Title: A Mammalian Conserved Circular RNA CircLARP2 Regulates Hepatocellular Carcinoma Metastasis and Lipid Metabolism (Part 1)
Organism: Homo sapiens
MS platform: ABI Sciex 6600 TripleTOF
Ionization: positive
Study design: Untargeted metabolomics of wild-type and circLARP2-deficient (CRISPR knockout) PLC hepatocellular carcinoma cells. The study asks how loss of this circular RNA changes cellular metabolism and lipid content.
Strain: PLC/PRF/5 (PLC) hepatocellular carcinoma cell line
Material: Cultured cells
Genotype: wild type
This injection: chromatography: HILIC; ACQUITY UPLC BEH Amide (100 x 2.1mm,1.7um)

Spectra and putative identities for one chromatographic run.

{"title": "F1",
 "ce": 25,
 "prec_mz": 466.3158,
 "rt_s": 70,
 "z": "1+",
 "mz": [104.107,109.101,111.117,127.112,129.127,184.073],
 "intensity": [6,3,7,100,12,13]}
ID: Ion C26H44NO6+, likely [M+NH4]+ of C26H40O6; structure open. Estimated probability 0.95.
Assigned peaks: 111.117 C8H15+; 127.112 C8H15O+; 129.127 C8H17O+; 184.073 C9H12O4+•

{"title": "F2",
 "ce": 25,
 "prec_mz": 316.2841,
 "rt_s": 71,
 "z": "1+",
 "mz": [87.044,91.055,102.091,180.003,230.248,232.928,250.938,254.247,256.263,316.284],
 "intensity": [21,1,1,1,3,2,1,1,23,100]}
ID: Composition C18H38NO3+; not identified further. Estimated probability 1.00.
Assigned peaks: 87.044 C4H7O2+; 91.055 C7H7+; 230.248 C14H32NO+ (C4H6O2 lost); 256.263 C16H34NO+ (C2H4O2 lost); 316.284 precursor

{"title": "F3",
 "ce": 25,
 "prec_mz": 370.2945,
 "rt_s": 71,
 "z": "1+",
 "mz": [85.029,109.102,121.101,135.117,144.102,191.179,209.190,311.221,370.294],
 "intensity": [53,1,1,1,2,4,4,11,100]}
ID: CAR 14:1, C21H39NO4, [M+H]+; acylcarnitine by its class-specific fragments.
Assigned peaks: 85.029 C4H5O2+; 191.179 C14H23+ (C7H17NO4 lost); 209.190 C14H25O+ (C7H15NO3 lost); 311.221 C18H31O4+ (C3H9N lost); 370.294 precursor

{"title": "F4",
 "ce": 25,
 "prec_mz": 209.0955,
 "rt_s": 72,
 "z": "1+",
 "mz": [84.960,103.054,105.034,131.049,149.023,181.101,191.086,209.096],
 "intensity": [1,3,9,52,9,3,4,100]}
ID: Best structure, with high confidence: Chalcone, O=C(C=Cc1ccccc1)c1ccccc1 (C15H12O, [M+H]+). Estimated probability 0.98.
Candidates for C15H12O [M+H]+, with the chance of each: Chalcone, O=C(C=Cc1ccccc1)c1ccccc1, p=98%; not listed, p=2%
Assigned peaks: 103.054 C8H7+ (*C=Cc1ccccc1); 105.034 C7H5O+ benzoyl; 131.049 C9H7O+ (C6H6 lost); 181.101 C14H13+ (CO lost); 191.086 C15H11+ (H2O lost); 209.096 precursor

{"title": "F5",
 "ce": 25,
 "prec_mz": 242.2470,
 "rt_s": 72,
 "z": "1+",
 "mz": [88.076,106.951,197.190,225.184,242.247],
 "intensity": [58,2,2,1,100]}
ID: Composition C15H32NO+; not identified further. May be an in-source fragment. Estimated probability 1.00.
Assigned peaks: 88.076 C4H10NO+ (C11H22 lost); 242.247 precursor

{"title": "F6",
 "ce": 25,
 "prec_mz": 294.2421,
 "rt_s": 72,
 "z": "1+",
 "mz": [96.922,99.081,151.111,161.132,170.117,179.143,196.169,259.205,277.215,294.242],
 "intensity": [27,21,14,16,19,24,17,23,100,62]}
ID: Composition C18H32NO2+; not identified further. Estimated probability 1.00.
Assigned peaks: 99.081 C6H11O+ (C12H21NO lost); 151.111 C10H15O+ (C8H17NO lost); 161.132 C12H17+ (C6H15NO2 lost); 170.117 C9H16NO2+ (C9H16 lost); 179.143 C12H19O+ (C6H13NO lost); 196.169 C12H22NO+ (C6H10O lost); 259.205 C18H27O+ (H2O + NH3 lost); 277.215 C18H29O2+ (NH3 lost); 294.242 precursor

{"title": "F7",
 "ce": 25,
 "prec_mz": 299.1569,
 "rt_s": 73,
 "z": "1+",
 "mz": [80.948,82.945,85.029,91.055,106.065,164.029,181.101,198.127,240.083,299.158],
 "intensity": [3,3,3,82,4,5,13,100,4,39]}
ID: Composition C18H23N2S+; not identified further. Estimated probability 0.98.
Assigned peaks: 91.055 C7H7+; 106.065 C7H8N+ (C11H15NS lost); 181.101 C14H13+ (C4H10N2S lost); 198.127 C14H16N+ (C4H7NS lost); 299.158 precursor

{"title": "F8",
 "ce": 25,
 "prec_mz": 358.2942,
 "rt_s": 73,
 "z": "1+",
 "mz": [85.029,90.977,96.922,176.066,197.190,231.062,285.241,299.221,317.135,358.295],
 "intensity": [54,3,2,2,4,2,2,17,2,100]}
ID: [M+H]+ of CAR 13:0, C20H39NO4 (rule-based lipid annotation).
Assigned peaks: 85.029 C4H5O2+; 197.190 C13H25O+ (C7H15NO3 lost); 299.221 C17H31O4+ (C3H9N lost); 358.295 precursor

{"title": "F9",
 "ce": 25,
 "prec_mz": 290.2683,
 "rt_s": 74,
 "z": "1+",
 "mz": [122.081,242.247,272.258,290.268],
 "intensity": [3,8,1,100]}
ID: Composition C16H36NO3+; not identified further. Estimated probability 0.98.
Assigned peaks: 122.081 C4H12NO3+ (C12H24 lost); 242.247 C15H32NO+ (CH4O2 lost); 290.268 precursor

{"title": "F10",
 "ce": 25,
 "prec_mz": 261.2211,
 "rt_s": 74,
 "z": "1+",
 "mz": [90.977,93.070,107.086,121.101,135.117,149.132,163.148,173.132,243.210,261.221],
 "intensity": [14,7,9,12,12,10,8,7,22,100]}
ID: Composition C18H29O+; not identified further. Estimated probability 1.00.
Assigned peaks: 93.070 C7H9+ (C11H20O lost); 107.086 C8H11+ (C10H18O lost); 121.101 C9H13+ (C9H16O lost); 135.117 C10H15+ (C8H14O lost); 149.132 C11H17+ (C7H12O lost); 163.148 C12H19+ (C6H10O lost); 173.132 C13H17+ (C5H12O lost); 243.210 C18H27+ (H2O lost); 261.221 precursor

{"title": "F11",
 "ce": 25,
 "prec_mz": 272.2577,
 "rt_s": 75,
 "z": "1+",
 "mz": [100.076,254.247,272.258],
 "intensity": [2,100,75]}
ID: Composition C16H34NO2+; not identified further. May be an in-source fragment. Estimated probability 1.00.
Assigned peaks: 254.247 C16H32NO+ (H2O lost); 272.258 precursor

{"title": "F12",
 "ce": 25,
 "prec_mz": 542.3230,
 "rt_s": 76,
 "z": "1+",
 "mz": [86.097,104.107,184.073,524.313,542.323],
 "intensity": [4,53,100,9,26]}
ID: lysophosphatidylcholine; LPC 20:5; C28H48NO7P; [M+H]+. Double-bond position and branching are not determined.
Assigned peaks: 86.097 C5H12N+; 104.107 C5H14NO+; 184.073 C5H15NO4P+; 524.313 C28H47NO6P+ (H2O lost); 542.323 precursor

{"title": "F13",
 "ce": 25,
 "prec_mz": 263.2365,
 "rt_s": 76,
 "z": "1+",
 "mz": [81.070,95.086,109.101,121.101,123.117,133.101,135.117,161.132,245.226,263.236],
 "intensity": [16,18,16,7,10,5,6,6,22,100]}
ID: Composition C18H31O+; not identified further. Estimated probability 1.00.
Assigned peaks: 81.070 C6H9+ (C12H22O lost); 95.086 C7H11+ (C11H20O lost); 109.101 C8H13+ (C10H18O lost); 121.101 C9H13+ (C9H18O lost); 123.117 C9H15+ (C9H16O lost); 133.101 C10H13+ (C8H18O lost); 135.117 C10H15+ (C8H16O lost); 161.132 C12H17+ (C6H14O lost); 245.226 C18H29+ (H2O lost); 263.236 precursor

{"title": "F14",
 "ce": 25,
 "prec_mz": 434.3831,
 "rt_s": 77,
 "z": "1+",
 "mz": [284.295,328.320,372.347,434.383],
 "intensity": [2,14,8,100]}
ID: Ion C24H52NO5+, likely [M+H]+ of C24H51NO5; structure open. Estimated probability 0.96.
Candidates for C24H51NO5 [M+H]+, with the chance of each: CCCCCCCCCCCCCCN(CCOCCO)CCOCCOCCO (in silico), p=21%; not listed, p=79%
Assigned peaks: 284.295 C18H38NO+ (C6H14O4 lost); 328.320 C20H42NO2+ (C4H10O3 lost); 372.347 C22H46NO3+ (C2H6O2 lost); 434.383 precursor

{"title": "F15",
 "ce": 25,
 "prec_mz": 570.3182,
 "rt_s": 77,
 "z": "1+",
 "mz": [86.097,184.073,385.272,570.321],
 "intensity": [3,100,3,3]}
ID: Composition C29H49NO8P+; not identified further. Estimated probability 0.96.
Assigned peaks: 184.073 C5H15NO4P+; 570.321 precursor

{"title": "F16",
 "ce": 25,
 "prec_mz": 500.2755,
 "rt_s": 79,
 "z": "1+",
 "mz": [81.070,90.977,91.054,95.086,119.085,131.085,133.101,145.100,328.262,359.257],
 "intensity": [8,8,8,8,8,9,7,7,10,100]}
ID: Lipid: LPE 20:5 (C25H42NO7P, [M+H]+). The chain is known only by its carbons and double bonds.
Assigned peaks: 81.070 C6H9+; 91.054 C7H7+; 95.086 C7H11+; 119.085 C9H11+; 131.085 C10H11+; 133.101 C10H13+; 145.100 C11H13+; 359.257 C23H35O3+ (C2H8NO4P lost)

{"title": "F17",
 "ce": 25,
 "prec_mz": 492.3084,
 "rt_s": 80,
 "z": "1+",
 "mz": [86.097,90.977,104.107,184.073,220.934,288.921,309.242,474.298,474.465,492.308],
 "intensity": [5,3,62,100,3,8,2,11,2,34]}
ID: LPC 16:2, C24H46NO7P, [M+H]+; lysophosphatidylcholine by its class-specific fragments. The chain is known only by its carbons and double bonds.
Assigned peaks: 86.097 C5H12N+; 104.107 C5H14NO+; 184.073 C5H15NO4P+; 474.298 C24H45NO6P+ (H2O lost); 492.308 precursor

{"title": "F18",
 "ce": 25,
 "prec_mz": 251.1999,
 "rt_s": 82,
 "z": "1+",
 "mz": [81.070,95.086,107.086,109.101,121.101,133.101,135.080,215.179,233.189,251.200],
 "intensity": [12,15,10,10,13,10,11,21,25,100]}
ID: Composition C16H27O2+; not identified further. Estimated probability 1.00.
Assigned peaks: 81.070 C6H9+ (C10H18O2 lost); 95.086 C7H11+ (C9H16O2 lost); 107.086 C8H11+ (C8H16O2 lost); 109.101 C8H13+ (C8H14O2 lost); 121.101 C9H13+ (C7H14O2 lost); 133.101 C10H13+ (C6H14O2 lost); 135.080 C9H11O+ (C7H16O lost); 215.179 C16H23+ (2 H2O lost); 233.189 C16H25O+ (H2O lost); 251.200 precursor

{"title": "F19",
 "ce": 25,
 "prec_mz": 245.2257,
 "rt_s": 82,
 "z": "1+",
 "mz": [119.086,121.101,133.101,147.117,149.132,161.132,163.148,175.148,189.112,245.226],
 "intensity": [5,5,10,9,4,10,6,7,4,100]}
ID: Composition C18H29+; not identified further. Estimated probability 1.00.
Assigned peaks: 119.086 C9H11+ (C9H18 lost); 121.101 C9H13+ (C9H16 lost); 133.101 C10H13+ (C8H16 lost); 147.117 C11H15+ (C7H14 lost); 149.132 C11H17+ (C7H12 lost); 161.132 C12H17+ (C6H12 lost); 163.148 C12H19+ (C6H10 lost); 175.148 C13H19+ (C5H10 lost); 245.226 precursor

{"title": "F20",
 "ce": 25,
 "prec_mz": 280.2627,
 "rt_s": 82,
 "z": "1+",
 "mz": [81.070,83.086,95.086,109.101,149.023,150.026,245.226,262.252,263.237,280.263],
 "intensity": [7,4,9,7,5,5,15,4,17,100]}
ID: Composition C18H34NO+; not identified further. Estimated probability 1.00.
Assigned peaks: 81.070 C6H9+ (C12H25NO lost); 83.086 C6H11+ (C12H23NO lost); 95.086 C7H11+ (C11H23NO lost); 109.101 C8H13+ (C10H21NO lost); 245.226 C18H29+ (H2O + NH3 lost); 263.237 C18H31O+ (NH3 lost); 280.263 precursor

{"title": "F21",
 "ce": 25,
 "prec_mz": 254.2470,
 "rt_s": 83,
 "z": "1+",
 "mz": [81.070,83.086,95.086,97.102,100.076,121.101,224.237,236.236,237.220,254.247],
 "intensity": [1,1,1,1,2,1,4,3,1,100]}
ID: Composition C16H32NO+; not identified further. May be an in-source fragment. Estimated probability 0.98.
Assigned peaks: 81.070 C6H9+ (C10H23NO lost); 83.086 C6H11+ (C10H21NO lost); 95.086 C7H11+ (C9H21NO lost); 97.102 C7H13+ (C9H19NO lost); 100.076 C5H10NO+ (C11H22 lost); 121.101 C9H13+ (C7H19NO lost); 224.237 C15H30N+ (CH2O lost); 254.247 precursor

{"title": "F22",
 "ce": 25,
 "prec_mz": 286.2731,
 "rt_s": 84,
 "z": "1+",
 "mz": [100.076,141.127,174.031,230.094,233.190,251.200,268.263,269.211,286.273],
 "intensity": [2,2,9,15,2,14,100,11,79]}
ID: Ion C17H36NO2+, likely [M+H]+ of C17H35NO2; structure open. Estimated probability 0.94.
Assigned peaks: 268.263 C17H34NO+ (H2O lost); 286.273 precursor

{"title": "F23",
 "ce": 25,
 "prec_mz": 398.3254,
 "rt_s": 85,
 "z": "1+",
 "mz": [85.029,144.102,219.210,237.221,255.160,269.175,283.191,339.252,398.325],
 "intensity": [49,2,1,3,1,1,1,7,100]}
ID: Ion C23H44NO4+, likely [M]+ of C23H44NO4; structure open. Class: Fatty Acyls. Estimated probability 0.99.
Assigned peaks: 85.029 C4H5O2+; 237.221 C16H29O+ (C7H15NO3 lost); 339.252 C20H35O4+ (C3H9N lost); 398.325 precursor

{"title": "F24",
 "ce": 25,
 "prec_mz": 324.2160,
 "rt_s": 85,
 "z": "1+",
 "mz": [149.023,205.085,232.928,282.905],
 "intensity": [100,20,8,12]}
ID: Composition C18H30NO4+; not identified further. Estimated probability 0.92.
Assigned peaks: 149.023 C8H5O3+ (C10H25NO lost)

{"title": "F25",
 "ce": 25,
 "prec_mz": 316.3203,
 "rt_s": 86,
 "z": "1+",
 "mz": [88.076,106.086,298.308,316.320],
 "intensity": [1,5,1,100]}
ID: Composition C19H42NO2+; not identified further. Estimated probability 1.00.

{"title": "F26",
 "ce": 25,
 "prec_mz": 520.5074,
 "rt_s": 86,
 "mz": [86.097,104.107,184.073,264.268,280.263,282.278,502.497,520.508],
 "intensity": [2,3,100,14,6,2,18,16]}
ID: Unassigned.

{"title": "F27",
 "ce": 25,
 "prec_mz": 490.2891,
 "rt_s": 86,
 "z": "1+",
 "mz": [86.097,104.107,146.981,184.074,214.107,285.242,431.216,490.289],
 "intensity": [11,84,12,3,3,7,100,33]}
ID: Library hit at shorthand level: LPC 14:0 | C22H46NO7P | [M+Na]+.
Assigned peaks: 86.097 C5H12N+; 104.107 C5H14NO+; 146.981 C2H5NaO4P+; 285.242 C17H33O3+; 431.216 C19H37NaO7P+ (C3H9N lost); 490.289 precursor

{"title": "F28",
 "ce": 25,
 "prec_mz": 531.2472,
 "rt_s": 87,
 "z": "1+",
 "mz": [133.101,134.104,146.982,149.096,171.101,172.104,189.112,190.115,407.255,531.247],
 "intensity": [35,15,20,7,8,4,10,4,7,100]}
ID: Composition C27H41NaO7P+; not identified further. Another ion of the same compound would help confirm this. Estimated probability 0.97.
Assigned peaks: 133.101 C10H13+; 146.982 C2H5NaO4P+; 149.096 C10H13O+; 171.101 C9H15O3+; 189.112 C9H17O4+; 407.255 C25H36NaO3+ (C2H5O4P lost); 531.247 precursor

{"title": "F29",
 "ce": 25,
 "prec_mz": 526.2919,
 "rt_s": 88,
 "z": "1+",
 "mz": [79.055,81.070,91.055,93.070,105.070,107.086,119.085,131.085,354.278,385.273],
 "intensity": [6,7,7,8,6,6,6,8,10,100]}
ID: lysophosphatidylethanolamine; LPE 22:6; C27H44NO7P; [M+H]+.
Assigned peaks: 79.055 C6H7+; 81.070 C6H9+; 91.055 C7H7+; 93.070 C7H9+; 105.070 C8H9+; 107.086 C8H11+; 119.085 C9H11+; 131.085 C10H11+

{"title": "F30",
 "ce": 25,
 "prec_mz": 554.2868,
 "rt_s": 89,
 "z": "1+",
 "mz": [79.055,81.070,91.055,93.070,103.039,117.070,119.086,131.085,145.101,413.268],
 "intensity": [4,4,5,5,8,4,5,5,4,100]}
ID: Level 3: related to LPE 22:6, with +CO (+27.9949 Da). Likely C28H44NO8P, observed as [M+H]+. The formula is firmer than the structure.
Assigned peaks: 91.055 C7H7+; 93.070 C7H9+; 117.070 C9H9+; 119.086 C9H11+; 131.085 C10H11+; 145.101 C11H13+

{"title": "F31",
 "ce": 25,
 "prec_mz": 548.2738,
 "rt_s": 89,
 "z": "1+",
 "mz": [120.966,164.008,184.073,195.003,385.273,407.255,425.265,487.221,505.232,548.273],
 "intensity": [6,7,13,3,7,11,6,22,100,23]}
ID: Composition C27H44NNaO7P+; not identified further. Estimated probability 0.98.
Assigned peaks: 164.008 C2H8NNaO4P+; 385.273 C25H37O3+ (C2H7NNaO4P lost); 487.221 C25H37NaO6P+ (C2H7NO lost); 505.232 C25H39NaO7P+ (C2H5N lost); 548.273 precursor

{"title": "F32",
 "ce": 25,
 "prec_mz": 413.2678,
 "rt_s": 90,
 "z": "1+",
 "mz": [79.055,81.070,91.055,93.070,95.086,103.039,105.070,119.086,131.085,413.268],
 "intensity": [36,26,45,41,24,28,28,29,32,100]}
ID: Composition C26H37O4+; not identified further. Estimated probability 0.99. Co-elutes with F30, which gives this ion as a fragment: possibly formed in the source.
Assigned peaks: 79.055 C6H7+; 81.070 C6H9+; 91.055 C7H7+; 93.070 C7H9+; 95.086 C7H11+; 103.039 C4H7O3+; 105.070 C8H9+; 119.086 C9H11+; 131.085 C10H11+; 413.268 precursor

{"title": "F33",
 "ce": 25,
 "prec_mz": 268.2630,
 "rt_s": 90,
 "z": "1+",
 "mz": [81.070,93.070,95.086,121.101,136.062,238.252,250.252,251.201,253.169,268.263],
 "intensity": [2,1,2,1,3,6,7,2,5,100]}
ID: Composition C17H34NO+; not identified further. Estimated probability 1.00.
Assigned peaks: 81.070 C6H9+ (C11H25NO lost); 93.070 C7H9+ (C10H25NO lost); 95.086 C7H11+ (C10H23NO lost); 121.101 C9H13+ (C8H21NO lost); 238.252 C16H32N+ (CH2O lost); 250.252 C17H32N+ (H2O lost); 268.263 precursor

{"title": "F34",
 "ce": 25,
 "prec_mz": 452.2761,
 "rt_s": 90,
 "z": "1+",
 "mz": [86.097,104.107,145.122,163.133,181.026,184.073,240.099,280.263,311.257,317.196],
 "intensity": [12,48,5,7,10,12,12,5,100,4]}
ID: Composition C21H43NO7P+; not identified further. Class: Glycerophospholipids. Estimated probability 1.00.
Assigned peaks: 86.097 C5H12N+; 104.107 C5H14NO+; 145.122 C8H17O2+; 163.133 C8H19O3+; 181.026 C5H10O5P+; 184.073 C5H15NO4P+; 240.099 C8H19NO5P+; 280.263 C18H34NO+ (C3H9O6P lost); 311.257 C19H35O3+ (C2H8NO4P lost)

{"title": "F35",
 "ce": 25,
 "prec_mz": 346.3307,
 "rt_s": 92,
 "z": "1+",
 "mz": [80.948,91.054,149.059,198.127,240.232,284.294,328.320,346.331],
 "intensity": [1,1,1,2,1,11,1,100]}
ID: Composition C20H44NO3+; not identified further. Estimated probability 0.92.
Candidates for C20H43NO3 [M+H]+, with the chance of each: 2-[2-(2-hydroxyethoxy)ethyl-tetradecylamino]ethanol, CCCCCCCCCCCCCCN(CCO)CCOCCO, p=38%; not listed, p=62%
Assigned peaks: 91.054 C7H7+; 284.294 C18H38NO+ (C2H6O2 lost); 346.331 precursor

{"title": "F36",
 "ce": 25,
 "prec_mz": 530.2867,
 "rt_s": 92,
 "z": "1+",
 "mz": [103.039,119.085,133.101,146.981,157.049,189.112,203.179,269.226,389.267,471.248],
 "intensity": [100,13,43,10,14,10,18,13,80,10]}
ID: Composition C26H45NO8P+; not identified further. Estimated probability 0.98.
Assigned peaks: 103.039 C4H7O3+; 119.085 C9H11+; 133.101 C10H13+; 157.049 C7H9O4+; 189.112 C9H17O4+; 203.179 C15H23+; 269.226 C20H29+

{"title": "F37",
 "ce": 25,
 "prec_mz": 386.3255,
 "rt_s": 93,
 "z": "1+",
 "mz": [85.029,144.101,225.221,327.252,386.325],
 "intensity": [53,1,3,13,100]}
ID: Lipid: CAR 15:0 (C22H43NO4, [M+H]+).
Assigned peaks: 85.029 C4H5O2+; 225.221 C15H29O+ (C7H15NO3 lost); 327.252 C19H35O4+ (C3H9N lost); 386.325 precursor

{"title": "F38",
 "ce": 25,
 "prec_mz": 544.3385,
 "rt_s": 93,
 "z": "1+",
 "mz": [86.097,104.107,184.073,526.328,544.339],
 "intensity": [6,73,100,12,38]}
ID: Lipid: LPC 20:4 (C28H50NO7P, [M+H]+).
Assigned peaks: 86.097 C5H12N+; 104.107 C5H14NO+; 184.073 C5H15NO4P+; 526.328 C28H49NO6P+ (H2O lost); 544.339 precursor
